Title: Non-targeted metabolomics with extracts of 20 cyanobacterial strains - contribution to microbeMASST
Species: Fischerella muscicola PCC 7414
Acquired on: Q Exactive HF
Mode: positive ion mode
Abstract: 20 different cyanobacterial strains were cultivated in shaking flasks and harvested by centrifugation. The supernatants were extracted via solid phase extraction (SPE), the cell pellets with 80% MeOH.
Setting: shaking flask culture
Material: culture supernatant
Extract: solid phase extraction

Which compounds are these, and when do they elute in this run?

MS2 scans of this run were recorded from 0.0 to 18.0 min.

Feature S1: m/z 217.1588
57.0706 [4] <C4H9+>
69.0704 [4] <C5H9+>
81.0704 [8] <C6H9+>
91.0550 [6] <C7H7+>
93.0700 [5] <C7H9+>
95.0495 [8] <C6H7O+>
95.0859 [6] <C7H11+>
105.0703 [8] <C8H9+>
109.1011 [4] <C8H13+>
119.0859 [13] <C9H11+ (C6H10O lost)>
121.1013 [4] <C9H13+ (C6H8O lost)>
133.1011 [11] <C10H13+ (C5H8O lost)>
147.1168 [10] <C11H15+ (C4H6O lost)>
155.0703 [10]
159.1172 [4] <C12H15+ (C3H6O lost)>
161.0964 [35] <C11H13O+ (C4H8 lost)>
161.1318 [6]
165.9104 [3]
217.1590 [100] <C15H21O+ precursor>
Annotation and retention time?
Composition C15H21O+; not identified further. Estimated probability 1.00. Eluted at 11.7 min.

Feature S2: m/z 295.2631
55.0549 [11] <C4H7+>
57.0706 [37] <C4H9+>
67.0548 [23] <C5H7+>
69.0706 [37] <C5H9+>
71.0862 [25] <C5H11+>
81.0704 [68] <C6H9+>
83.0860 [30] <C6H11+>
85.1017 [16] <C6H13+>
95.0860 [100] <C7H11+>
97.1015 [26] <C7H13+>
109.0652 [11] <C7H9O+>
109.1015 [66] <C8H13+>
111.1171 [15] <C8H15+>
121.1013 [8] <C9H13+>
123.1173 [38] <C9H15+>
133.1020 [8] <C10H13+>
135.1165 [9] <C10H15+>
137.0965 [9] <C9H13O+>
137.1322 [18] <C10H17+>
151.1484 [10] <C11H19+>
165.1639 [7] <C12H21+>
249.2570 [12]
What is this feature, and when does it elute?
Composition C19H35O2+; not identified further. Class: Fatty Acyls. Estimated probability 1.00. Eluted at 12.0 min.

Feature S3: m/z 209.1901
55.0549 [36] <C4H7+>
57.0706 [16] <C4H9+>
67.0548 [24] <C5H7+>
69.0705 [100] <C5H9+>
81.0705 [44] <C6H9+>
83.0861 [43] <C6H11+>
85.0653 [9] <C5H9O+>
93.0704 [26] <C7H9+>
95.0860 [56] <C7H11+>
97.0652 [14] <C6H9O+>
97.1017 [26] <C7H13+>
107.0860 [24] <C8H11+>
109.1015 [34] <C8H13+>
111.0808 [11] <C7H11O+ (C7H14 lost)>
111.1170 [15] <C8H15+ (C6H10O lost)>
121.1014 [35] <C9H13+ (C5H12O lost)>
123.1168 [11] <C9H15+ (C5H10O lost)>
135.1169 [40] <C10H15+ (C4H10O lost)>
149.1326 [19] <C11H17+ (C3H8O lost)>
191.1797 [47] <C14H23+ (H2O lost)>
203.9386 [16]
209.1897 [43] <C14H25O+ precursor>
Annotation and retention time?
Composition C14H25O+; not identified further. Class: Fatty Acyls. Estimated probability 1.00. Eluted at 11.7 min.

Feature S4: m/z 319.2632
57.0706 [75] <C4H9+>
69.0705 [19] <C5H9+>
71.0862 [100] <C5H11+>
81.0704 [37] <C6H9+>
83.0861 [13] <C6H11+>
93.0704 [15] <C7H9+>
95.0860 [49] <C7H11+>
107.0859 [10] <C8H11+>
109.0651 [32] <C7H9O+>
109.1013 [14] <C8H13+>
121.0650 [48] <C8H9O+>
121.1018 [10] <C9H13+>
123.1173 [12] <C9H15+>
133.1011 [10] <C10H13+>
135.0806 [12] <C9H11O+>
145.1012 [42] <C11H13+>
147.0806 [10] <C10H11O+>
151.1117 [10] <C10H15O+>
161.1323 [27] <C12H17+>
175.1120 [35] <C12H15O+>
223.2069 [10] <C15H27O+ (C6H8O lost)>
301.2519 [13]
Identity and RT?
Composition C21H35O2+; not identified further. Estimated probability 1.00. Eluted at 11.7 min.
Ranked candidates for C21H34O2 [M+H]+: 3alpha-hydroxy-5alpha-pregnan-20-one, CC(=O)C1CCC2C3CCC4CC(O)CCC4(C)C3CCC12C (12%) | other (88%)

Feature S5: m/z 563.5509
55.0550 [19] <C4H7+>
57.0706 [32] <C4H9+>
69.0705 [56] <C5H9+>
71.0862 [23] <C5H11+>
81.0705 [32] <C6H9+>
83.0861 [64] <C6H11+>
85.1017 [15] <C6H13+>
95.0861 [35] <C7H11+>
97.0655 [16] <C6H9O+>
97.1016 [56] <C7H13+>
100.0761 [23] <C5H10NO+>
107.0859 [15] <C8H11+>
109.1016 [22] <C8H13+>
111.1172 [24] <C8H15+>
114.0916 [22] <C6H12NO+>
121.1015 [19] <C9H13+>
128.1072 [15] <C7H14NO+>
135.1170 [26] <C10H15+>
149.1324 [23] <C11H17+>
247.2422 [41] <C18H31+>
265.2527 [39] <C18H33O+>
282.2791 [100] <C18H36NO+>
Annotation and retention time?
Composition C36H71N2O2+; not identified further. Estimated probability 1.00. Eluted at 12.6 min.

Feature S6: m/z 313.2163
57.0342 [25] <C3H5O+>
57.0706 [83] <C4H9+>
67.0548 [14] <C5H7+>
69.0705 [33] <C5H9+>
71.0861 [72] <C5H11+>
81.0703 [31] <C6H9+>
83.0859 [20] <C6H11+>
85.1018 [35] <C6H13+>
95.0859 [46] <C7H11+>
109.1015 [16] <C8H13+>
115.0756 [25] <C6H11O2+>
147.1168 [89] <C11H15+>
157.1008 [16] <C12H13+>
169.1012 [60] <C13H13+>
171.1168 [30] <C13H15+>
173.1325 [25] <C13H17+>
183.1162 [21]
197.1326 [20] <C15H17+>
211.1483 [89] <C16H19+>
225.1638 [69] <C17H21+ (C4H8O2 lost)>
267.2106 [100] <C20H27+ (CH2O2 lost)>
313.2163 [20] <C21H29O2+ precursor>
Annotation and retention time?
Composition C21H29O2+; not identified further. Estimated probability 1.00. Eluted at 12.2 min.

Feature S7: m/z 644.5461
56.0503 [7] <C3H6N+>
57.0706 [8] <C4H9+>
69.0705 [9] <C5H9+>
74.0971 [7] <C4H12N+>
84.0450 [100] <C4H6NO+>
95.0856 [6] <C7H11+>
97.1013 [7] <C7H13+>
98.0602 [14] <C5H8NO+>
102.0555 [81] <C4H8NO2+>
114.0551 [24] <C5H8NO2+>
116.0711 [12] <C5H10NO2+>
132.0659 [9] <C5H10NO3+>
179.1928 [6]
224.2821 [8]
248.2377 [7] <C17H30N+>
300.2901 [12] <C18H38NO2+>
308.2590 [20] <C19H34NO2+>
326.2677 [20]
344.2790 [12]
565.6608 [6]
608.5214 [7]
626.5337 [11]
What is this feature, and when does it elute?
Ion C37H74NO7+, likely [M+H]+ of C37H73NO7; structure open. Estimated probability 0.74. Eluted at 12.5 min.
